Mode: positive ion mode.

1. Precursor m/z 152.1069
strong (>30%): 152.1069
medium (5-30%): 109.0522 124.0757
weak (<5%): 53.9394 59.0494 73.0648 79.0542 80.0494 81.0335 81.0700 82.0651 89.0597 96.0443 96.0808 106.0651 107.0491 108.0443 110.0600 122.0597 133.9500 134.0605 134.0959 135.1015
C9H14NO+; most likely C9H13NO as [M+H]+. No structure assigned. RT = 1.3 min.
Peak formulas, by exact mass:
  152.1069: C9H14NO+ (precursor)
  124.0757: C7H10NO+ (C2H4 lost)
  122.0597: C7H8NO+ (C2H6 lost)
  110.0600: C6H8NO+ (C3H6 lost)
  109.0522: C6H7NO+•
  107.0491: C7H7O+ (C2H7N lost)
  106.0651: C7H8N+ (C2H6O lost)
  96.0808: C6H10N+ (C3H4O lost)
  96.0443: C5H6NO+ (C4H8 lost)
  82.0651: C5H8N+ (C4H6O lost)
  81.0335: C5H5O+ (C4H9N lost)
  79.0542: C6H7+ (C3H7NO lost)
  73.0648: C4H9O+ (C5H5N lost)
  59.0494: C3H7O+ (C6H7N lost)

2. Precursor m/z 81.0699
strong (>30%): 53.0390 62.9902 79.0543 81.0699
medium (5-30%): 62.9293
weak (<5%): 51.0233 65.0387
Ion formula C6H9+; adduct and structure open. RT = 1.1 min.
Peak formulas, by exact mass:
  81.0699: C6H9+ (precursor)
  53.0390: C4H5+ (C2H4 lost)

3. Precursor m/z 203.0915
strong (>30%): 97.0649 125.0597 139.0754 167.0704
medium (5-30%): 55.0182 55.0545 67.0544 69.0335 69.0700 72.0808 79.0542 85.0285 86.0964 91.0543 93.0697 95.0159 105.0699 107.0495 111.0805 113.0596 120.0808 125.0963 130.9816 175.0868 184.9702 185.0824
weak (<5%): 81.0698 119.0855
Precursor ion composition C9H15O5+; no structure assigned. RT = 1.4 min.
Peak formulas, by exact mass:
  167.0704: C9H11O3+ (2 H2O lost)
  139.0754: C8H11O2+ (CH2O2 + H2O lost)
  125.0963: C8H13O+ (CH2O4 lost)
  125.0597: C7H9O2+ (C2H6O3 lost)
  113.0596: C6H9O2+ (C3H6O3 lost)
  111.0805: C7H11O+ (C2H4O4 lost)
  107.0495: C7H7O+ (C2H8O4 lost)
  105.0699: C8H9+ (CH6O5 lost)
  97.0649: C6H9O+
  93.0697: C7H9+
  91.0543: C7H7+
  85.0285: C4H5O2+
  79.0542: C6H7+
  69.0700: C5H9+
  69.0335: C4H5O+
  67.0544: C5H7+
  55.0545: C4H7+
  55.0182: C3H3O+

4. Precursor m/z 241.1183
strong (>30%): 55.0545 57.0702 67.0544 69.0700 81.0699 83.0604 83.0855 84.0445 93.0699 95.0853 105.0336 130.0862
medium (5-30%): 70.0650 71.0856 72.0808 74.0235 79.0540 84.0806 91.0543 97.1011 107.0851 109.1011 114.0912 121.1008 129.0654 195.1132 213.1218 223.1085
Ion formula C11H17N2O4+; adduct and structure open. RT = 0.7 min.
Peak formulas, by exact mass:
  223.1085: C11H15N2O3+ (H2O lost)
  195.1132: C10H15N2O2+ (CH2O2 lost)
  130.0862: C6H12NO2+
  129.0654: C5H9N2O2+
  121.1008: C9H13+
  114.0912: C6H12NO+
  109.1011: C8H13+
  107.0851: C8H11+
  105.0336: C7H5O+
  97.1011: C7H13+
  95.0853: C7H11+
  93.0699: C7H9+
  91.0543: C7H7+
  84.0806: C5H10N+
  84.0445: C4H6NO+
  83.0855: C6H11+
  83.0604: C4H7N2+
  81.0699: C6H9+
  79.0540: C6H7+
  74.0235: C2H4NO2+
  72.0808: C4H10N+
  71.0856: C5H11+
  70.0650: C4H8N+
  69.0700: C5H9+
  67.0544: C5H7+
  57.0702: C4H9+
  55.0545: C4H7+

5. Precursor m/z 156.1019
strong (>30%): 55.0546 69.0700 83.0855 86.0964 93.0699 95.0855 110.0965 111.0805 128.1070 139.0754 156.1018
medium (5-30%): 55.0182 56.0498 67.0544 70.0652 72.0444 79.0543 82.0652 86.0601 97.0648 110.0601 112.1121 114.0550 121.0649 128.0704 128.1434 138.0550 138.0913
Ion formula C8H14NO2+; adduct and structure open. RT = 0.9 min.
Peak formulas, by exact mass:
  156.1018: C8H14NO2+ (precursor)
  139.0754: C8H11O2+ (NH3 lost)
  138.0913: C8H12NO+ (H2O lost)
  128.1070: C7H14NO+ (CO lost)
  128.0704: C6H10NO2+ (C2H4 lost)
  121.0649: C8H9O+ (H2O + NH3 lost)
  114.0550: C5H8NO2+ (C3H6 lost)
  112.1121: C7H14N+ (CO2 lost)
  111.0805: C7H11O+ (CH3NO lost)
  110.0965: C7H12N+ (CH2O2 lost)
  110.0601: C6H8NO+ (C2H6O lost)
  97.0648: C6H9O+ (C2H5NO lost)
  95.0855: C7H11+ (CH3NO2 lost)
  93.0699: C7H9+ (CH5NO2 lost)
  86.0964: C5H12N+ (C3H2O2 lost)
  86.0601: C4H8NO+ (C4H6O lost)
  83.0855: C6H11+ (C2H3NO2 lost)
  82.0652: C5H8N+ (C3H6O2 lost)
  79.0543: C6H7+ (C2H7NO2 lost)
  72.0444: C3H6NO+ (C5H8O lost)
  70.0652: C4H8N+ (C4H6O2 lost)
  69.0700: C5H9+ (C3H5NO2 lost)
  67.0544: C5H7+ (C3H7NO2 lost)
  56.0498: C3H6N+
  55.0546: C4H7+
  55.0182: C3H3O+

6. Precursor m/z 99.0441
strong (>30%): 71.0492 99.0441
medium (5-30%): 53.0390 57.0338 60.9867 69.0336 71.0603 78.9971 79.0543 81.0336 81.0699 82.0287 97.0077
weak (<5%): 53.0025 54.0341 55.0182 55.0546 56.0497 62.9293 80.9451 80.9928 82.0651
Ion formula C5H7O2+; adduct and structure open. RT = 0.9 min.
Peak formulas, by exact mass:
  99.0441: C5H7O2+ (precursor)
  81.0336: C5H5O+ (H2O lost)
  71.0492: C4H7O+ (CO lost)
  69.0336: C4H5O+ (CH2O lost)
  57.0338: C3H5O+ (C2H2O lost)
  55.0546: C4H7+ (CO2 lost)
  55.0182: C3H3O+ (C2H4O lost)
  53.0390: C4H5+ (CH2O2 lost)
Possible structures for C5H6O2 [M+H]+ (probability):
  Furfuryl alcohol, OCc1ccco1 (8%)
  2-oxopent-3-enal, CC=CC(=O)C=O (6%)
  2H-pyran-5-one, O=C1C=CCOC1 (3%)
  none of these (83%)

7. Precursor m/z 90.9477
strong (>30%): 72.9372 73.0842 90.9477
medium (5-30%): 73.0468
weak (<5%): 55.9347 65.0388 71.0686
Not annotated. RT = 1.8 min

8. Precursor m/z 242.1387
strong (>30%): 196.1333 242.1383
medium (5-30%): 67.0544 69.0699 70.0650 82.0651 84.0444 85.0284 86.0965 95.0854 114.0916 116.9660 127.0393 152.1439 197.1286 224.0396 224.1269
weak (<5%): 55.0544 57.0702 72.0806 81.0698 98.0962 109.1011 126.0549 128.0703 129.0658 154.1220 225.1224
C12H20NO4+; most likely C12H19NO4 as [M+H]+. No structure assigned. RT = 1.5 min.
Peak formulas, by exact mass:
  242.1383: C12H20NO4+ (precursor)
  196.1333: C11H18NO2+ (CH2O2 lost)
  152.1439: C10H18N+ (C2H2O4 lost)
  128.0703: C6H10NO2+
  127.0393: C6H7O3+
  114.0916: C6H12NO+
  95.0854: C7H11+
  86.0965: C5H12N+
  85.0284: C4H5O2+
  84.0444: C4H6NO+
  82.0651: C5H8N+
  81.0698: C6H9+
  70.0650: C4H8N+
  69.0699: C5H9+
  67.0544: C5H7+

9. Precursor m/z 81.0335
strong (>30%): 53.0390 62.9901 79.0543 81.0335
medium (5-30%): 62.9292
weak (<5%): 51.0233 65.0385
Ion formula C5H5O+; adduct and structure open. RT = 1.4 min.
Peak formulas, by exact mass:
  81.0335: C5H5O+ (precursor)
  53.0390: C4H5+ (CO lost)
  51.0233: C4H3+ (CH2O lost)

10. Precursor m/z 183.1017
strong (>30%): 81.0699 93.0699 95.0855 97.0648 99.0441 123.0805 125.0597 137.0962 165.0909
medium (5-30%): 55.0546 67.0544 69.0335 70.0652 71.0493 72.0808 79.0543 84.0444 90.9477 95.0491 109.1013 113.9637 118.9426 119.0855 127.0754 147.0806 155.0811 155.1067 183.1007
Best formula C10H14O3 as [M+H]+; not identified further. RT = 1.2 min.
Peak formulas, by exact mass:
  183.1007: C10H15O3+ (precursor)
  165.0909: C10H13O2+ (H2O lost)
  155.1067: C9H15O2+ (CO lost)
  147.0806: C10H11O+ (2 H2O lost)
  137.0962: C9H13O+ (CH2O2 lost)
  127.0754: C7H11O2+ (C3H4O lost)
  125.0597: C7H9O2+ (C3H6O lost)
  123.0805: C8H11O+ (C2H4O2 lost)
  119.0855: C9H11+ (CH2O2 + H2O lost)
  109.1013: C8H13+ (C2H2O3 lost)
  99.0441: C5H7O2+ (C5H8O lost)
  97.0648: C6H9O+ (C4H6O2 lost)
  95.0855: C7H11+ (C3H4O3 lost)
  95.0491: C6H7O+ (C4H8O2 lost)
  93.0699: C7H9+ (C3H6O3 lost)
  81.0699: C6H9+
  79.0543: C6H7+
  71.0493: C4H7O+
  69.0335: C4H5O+
  67.0544: C5H7+
  55.0546: C4H7+

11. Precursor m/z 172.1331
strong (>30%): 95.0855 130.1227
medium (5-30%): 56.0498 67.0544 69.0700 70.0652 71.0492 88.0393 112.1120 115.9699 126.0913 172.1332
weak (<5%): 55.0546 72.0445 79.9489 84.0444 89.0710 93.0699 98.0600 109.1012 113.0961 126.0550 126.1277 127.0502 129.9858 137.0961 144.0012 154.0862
Ion formula C9H18NO2+; adduct and structure open. RT = 0.6 min.
Peak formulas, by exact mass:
  172.1332: C9H18NO2+ (precursor)
  130.1227: C7H16NO+ (C2H2O lost)
  126.0913: C7H12NO+ (C2H6O lost)
  113.0961: C7H13O+ (C2H5NO lost)
  112.1120: C7H14N+ (C2H4O2 lost)
  109.1012: C8H13+ (CH5NO2 lost)
  95.0855: C7H11+ (C2H7NO2 lost)
  93.0699: C7H9+ (C2H9NO2 lost)
  88.0393: C3H6NO2+ (C6H12 lost)
  71.0492: C4H7O+
  70.0652: C4H8N+
  69.0700: C5H9+
  67.0544: C5H7+
  56.0498: C3H6N+
  55.0546: C4H7+

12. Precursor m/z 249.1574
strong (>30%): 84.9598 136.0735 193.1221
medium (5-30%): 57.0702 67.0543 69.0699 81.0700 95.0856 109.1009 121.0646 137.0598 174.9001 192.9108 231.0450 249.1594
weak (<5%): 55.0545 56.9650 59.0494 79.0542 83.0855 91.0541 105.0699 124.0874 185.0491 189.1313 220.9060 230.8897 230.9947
Ion formula C12H22N2NaO2+; adduct and structure open. RT = 1.1 min.
Peak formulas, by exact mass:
  249.1594: C12H22N2NaO2+ (precursor)
  193.1221: C12H17O2+ (H5N2Na lost)
  137.0598: C8H9O2+
  136.0735: C6H11NNaO+
  121.0646: C8H9O+
  109.1009: C8H13+
  95.0856: C7H11+
  81.0700: C6H9+
  69.0699: C5H9+
  67.0543: C5H7+
  57.0702: C4H9+

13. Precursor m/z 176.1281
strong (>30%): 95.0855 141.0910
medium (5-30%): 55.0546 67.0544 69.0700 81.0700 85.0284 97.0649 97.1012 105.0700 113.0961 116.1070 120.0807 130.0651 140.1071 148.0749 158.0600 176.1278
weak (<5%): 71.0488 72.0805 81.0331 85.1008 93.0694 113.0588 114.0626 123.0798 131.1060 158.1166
Ion formula C8H18NO3+; adduct and structure open. RT = 1.3 min.
Peak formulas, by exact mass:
  176.1278: C8H18NO3+ (precursor)
  141.0910: C8H13O2+ (H2O + NH3 lost)
  131.1060: C7H15O2+ (CH3NO lost)
  123.0798: C8H11O+ (2 H2O + NH3 lost)
  113.0961: C7H13O+ (CH5NO2 lost)
  105.0700: C8H9+ (H9NO3 lost)
  97.1012: C7H13+ (CH5NO3 lost)
  97.0649: C6H9O+ (C2H9NO2 lost)
  95.0855: C7H11+ (CH7NO3 lost)
  93.0694: C7H9+ (CH9NO3 lost)
  85.1008: C6H13+ (C2H5NO3 lost)
  85.0284: C4H5O2+ (C4H13NO lost)
  81.0700: C6H9+ (C2H9NO3 lost)
  69.0700: C5H9+
  67.0544: C5H7+
  55.0546: C4H7+

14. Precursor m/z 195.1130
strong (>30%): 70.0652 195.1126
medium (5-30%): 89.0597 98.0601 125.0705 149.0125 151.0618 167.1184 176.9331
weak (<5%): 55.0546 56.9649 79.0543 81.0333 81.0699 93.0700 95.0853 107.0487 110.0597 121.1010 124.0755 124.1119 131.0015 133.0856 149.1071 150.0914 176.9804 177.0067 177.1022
Ion formula C10H15N2O2+; adduct and structure open. RT = 1.0 min.
Peak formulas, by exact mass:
  195.1126: C10H15N2O2+ (precursor)
  177.1022: C10H13N2O+ (H2O lost)
  167.1184: C9H15N2O+ (CO lost)
  151.0618: C8H9NO2+•
  150.0914: C9H12NO+ (CH3NO lost)
  149.1071: C9H13N2+ (CH2O2 lost)
  125.0705: C6H9N2O+ (C4H6O lost)
  124.1119: C8H14N+ (C2HNO2 lost)
  124.0755: C7H10NO+ (C3H5NO lost)
  121.1010: C9H13+ (CH2N2O2 lost)
  110.0597: C6H8NO+ (C4H7NO lost)
  107.0487: C7H7O+ (C3H8N2O lost)
  98.0601: C5H8NO+ (C5H7NO lost)
  95.0853: C7H11+
  93.0700: C7H9+
  81.0699: C6H9+
  81.0333: C5H5O+
  79.0543: C6H7+
  70.0652: C4H8N+
  55.0546: C4H7+
Possible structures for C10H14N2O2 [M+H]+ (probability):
  O=C1C2CCCN2C(=O)C2CCCN12 (33%)
  none of these (67%)

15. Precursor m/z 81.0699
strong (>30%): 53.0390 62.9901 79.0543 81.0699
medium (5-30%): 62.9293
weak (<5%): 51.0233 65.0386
Ion formula C6H9+; adduct and structure open. RT = 1.7 min.
Peak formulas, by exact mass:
  81.0699: C6H9+ (precursor)
  53.0390: C4H5+ (C2H4 lost)
  51.0233: C4H3+ (C2H6 lost)
Possible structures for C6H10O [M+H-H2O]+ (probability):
  Methylpentynol, C#CC(C)(O)CC (25%)
  none of these (75%)

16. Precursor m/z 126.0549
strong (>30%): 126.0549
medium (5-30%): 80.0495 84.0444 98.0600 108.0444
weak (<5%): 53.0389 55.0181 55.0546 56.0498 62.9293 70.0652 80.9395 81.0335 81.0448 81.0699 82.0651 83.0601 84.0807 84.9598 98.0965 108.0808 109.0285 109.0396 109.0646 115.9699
Ion formula C6H8NO2+; adduct and structure open. RT = 1.6 min.
Peak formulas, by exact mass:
  126.0549: C6H8NO2+ (precursor)
  109.0285: C6H5O2+ (NH3 lost)
  108.0444: C6H6NO+ (H2O lost)
  98.0600: C5H8NO+ (CO lost)
  84.0444: C4H6NO+ (C2H2O lost)
  82.0651: C5H8N+ (CO2 lost)
  81.0335: C5H5O+ (CH3NO lost)
  80.0495: C5H6N+ (CH2O2 lost)
  70.0652: C4H8N+ (C2O2 lost)
  56.0498: C3H6N+ (C3H2O2 lost)
  55.0546: C4H7+ (C2HNO2 lost)
  55.0181: C3H3O+ (C3H5NO lost)
  53.0389: C4H5+ (C2H3NO2 lost)

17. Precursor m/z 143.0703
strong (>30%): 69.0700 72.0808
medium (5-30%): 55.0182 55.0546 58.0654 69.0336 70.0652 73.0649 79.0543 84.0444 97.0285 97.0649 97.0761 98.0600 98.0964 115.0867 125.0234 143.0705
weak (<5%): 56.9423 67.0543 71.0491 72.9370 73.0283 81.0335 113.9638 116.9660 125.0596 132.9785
Ion formula C7H11O3+; adduct and structure open. RT = 1.2 min.
Peak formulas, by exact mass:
  143.0705: C7H11O3+ (precursor)
  125.0596: C7H9O2+ (H2O lost)
  97.0649: C6H9O+ (CH2O2 lost)
  97.0285: C5H5O2+ (C2H6O lost)
  79.0543: C6H7+ (CH2O2 + H2O lost)
  73.0649: C4H9O+ (C3H2O2 lost)
  69.0700: C5H9+ (C2H2O3 lost)
  69.0336: C4H5O+ (C3H6O2 lost)
  67.0543: C5H7+ (C2H4O3 lost)
  55.0546: C4H7+ (C3H4O3 lost)
  55.0182: C3H3O+ (C4H8O2 lost)

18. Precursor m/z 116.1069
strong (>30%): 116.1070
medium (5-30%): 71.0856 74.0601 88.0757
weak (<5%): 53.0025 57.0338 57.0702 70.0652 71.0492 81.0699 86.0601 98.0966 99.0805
Ion formula C6H14NO+; adduct and structure open. Likely class: Fatty Acyls. RT = 1.2 min.
Peak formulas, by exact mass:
  116.1070: C6H14NO+ (precursor)
  99.0805: C6H11O+ (NH3 lost)
  88.0757: C4H10NO+ (C2H4 lost)
  86.0601: C4H8NO+ (C2H6 lost)
  74.0601: C3H8NO+ (C3H6 lost)
  71.0856: C5H11+ (CH3NO lost)
  71.0492: C4H7O+ (C2H7N lost)
  70.0652: C4H8N+ (C2H6O lost)
  57.0702: C4H9+ (C2H5NO lost)
  57.0338: C3H5O+ (C3H9N lost)

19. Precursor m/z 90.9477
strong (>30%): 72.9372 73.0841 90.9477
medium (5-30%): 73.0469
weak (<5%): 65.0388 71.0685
Unassigned. RT = 1.5 min

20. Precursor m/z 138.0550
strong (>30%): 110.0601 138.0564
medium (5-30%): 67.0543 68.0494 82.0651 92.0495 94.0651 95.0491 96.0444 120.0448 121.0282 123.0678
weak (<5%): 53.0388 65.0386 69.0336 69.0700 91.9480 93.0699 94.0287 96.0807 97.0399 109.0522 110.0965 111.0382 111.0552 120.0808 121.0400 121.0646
Ion formula C7H8NO2+; adduct and structure open. May be an in-source fragment. RT = 1.0 min.
Peak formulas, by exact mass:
  138.0564: C7H8NO2+ (precursor)
  121.0282: C7H5O2+ (NH3 lost)
  120.0448: C7H6NO+ (H2O lost)
  110.0601: C6H8NO+ (CO lost)
  96.0444: C5H6NO+ (C2H2O lost)
  95.0491: C6H7O+ (HNCO lost)
  94.0651: C6H8N+ (CO2 lost)
  94.0287: C5H4NO+ (C2H4O lost)
  92.0495: C6H6N+ (CH2O2 lost)
  82.0651: C5H8N+ (C2O2 lost)
  68.0494: C4H6N+ (C3H2O2 lost)
  67.0543: C5H7+ (C2HNO2 lost)
  65.0386: C5H5+ (C2H3NO2 lost)

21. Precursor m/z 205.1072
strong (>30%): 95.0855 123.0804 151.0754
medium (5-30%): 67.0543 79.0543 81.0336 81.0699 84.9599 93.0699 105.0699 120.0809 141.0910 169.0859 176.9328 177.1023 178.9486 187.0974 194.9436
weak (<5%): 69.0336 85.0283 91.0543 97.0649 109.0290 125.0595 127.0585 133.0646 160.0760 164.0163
Best formula C9H16O5 as [M+H]+; not identified further. RT = 1.8 min.
Peak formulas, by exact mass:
  187.0974: C9H15O4+ (H2O lost)
  169.0859: C9H13O3+ (2 H2O lost)
  151.0754: C9H11O2+ (3 H2O lost)
  141.0910: C8H13O2+ (CH2O2 + H2O lost)
  123.0804: C8H11O+ (CH6O4 lost)
  105.0699: C8H9+
  95.0855: C7H11+
  93.0699: C7H9+
  91.0543: C7H7+
  85.0283: C4H5O2+
  81.0699: C6H9+
  81.0336: C5H5O+
  79.0543: C6H7+
  69.0336: C4H5O+
  67.0543: C5H7+

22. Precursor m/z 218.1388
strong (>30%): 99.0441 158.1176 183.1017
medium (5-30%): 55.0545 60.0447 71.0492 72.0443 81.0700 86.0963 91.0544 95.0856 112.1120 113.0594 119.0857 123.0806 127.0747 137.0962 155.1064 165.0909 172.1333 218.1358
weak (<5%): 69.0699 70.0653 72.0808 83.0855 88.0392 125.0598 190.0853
Ion formula C10H20NO4+; adduct and structure open. RT = 0.9 min.
Peak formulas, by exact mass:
  183.1017: C10H15O3+ (H2O + NH3 lost)
  172.1333: C9H18NO2+ (CH2O2 lost)
  165.0909: C10H13O2+ (2 H2O + NH3 lost)
  158.1176: C8H16NO2+ (C2H4O2 lost)
  155.1064: C9H15O2+ (CH5NO2 lost)
  137.0962: C9H13O+ (CH7NO3 lost)
  127.0747: C7H11O2+ (C3H9NO2 lost)
  125.0598: C7H9O2+ (C3H11NO2 lost)
  123.0806: C8H11O+ (C2H9NO3 lost)
  119.0857: C9H11+ (CH9NO4 lost)
  113.0594: C6H9O2+
  112.1120: C7H14N+
  99.0441: C5H7O2+
  95.0856: C7H11+
  91.0544: C7H7+
  88.0392: C3H6NO2+
  86.0963: C5H12N+
  81.0700: C6H9+
  72.0808: C4H10N+
  72.0443: C3H6NO+
  71.0492: C4H7O+
  60.0447: C2H6NO+
  55.0545: C4H7+

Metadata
Mass spectrometer: Q Exactive
Study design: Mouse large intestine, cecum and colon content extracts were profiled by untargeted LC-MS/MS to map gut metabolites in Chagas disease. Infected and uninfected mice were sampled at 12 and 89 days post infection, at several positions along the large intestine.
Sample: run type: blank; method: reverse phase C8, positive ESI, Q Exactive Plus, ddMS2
Dataset: Mice GIMap Large-Intestine Positive
